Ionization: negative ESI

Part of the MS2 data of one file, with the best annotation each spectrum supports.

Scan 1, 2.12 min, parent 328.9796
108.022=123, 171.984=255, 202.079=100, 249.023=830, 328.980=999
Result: Likely formula C12H10O7S2 ([M-H]-, ion C12H9O7S2-). Estimated probability 1.00.
Assigned peaks: 108.022 C6H4O2-• | 171.984 C6H4O4S-• | 249.023 C12H9O4S- (loss of SO3) | 328.980 precursor
Chance of each structure for C12H10O7S2 [M-H]-: 4-(4-sulfophenoxy)benzenesulfonic acid, O=S(=O)(O)c1ccc(Oc2ccc(S(=O)(=O)O)cc2)cc1: 0.46 | none of these: 0.54

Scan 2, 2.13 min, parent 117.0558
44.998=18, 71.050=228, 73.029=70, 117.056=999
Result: Composition C5H9O3-; not identified further. Estimated probability 1.00.
Assigned peaks: 44.998 CHO2- (loss of C4H8O) | 71.050 C4H7O- (loss of CH2O2) | 73.029 C3H5O2- (loss of C2H4O) | 117.056 precursor

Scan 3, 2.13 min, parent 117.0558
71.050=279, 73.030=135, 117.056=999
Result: Composition C5H9O3-; not identified further. Estimated probability 1.00.
Assigned peaks: 71.050 C4H7O- (loss of CH2O2) | 73.030 C3H5O2- (loss of C2H4O) | 117.056 precursor
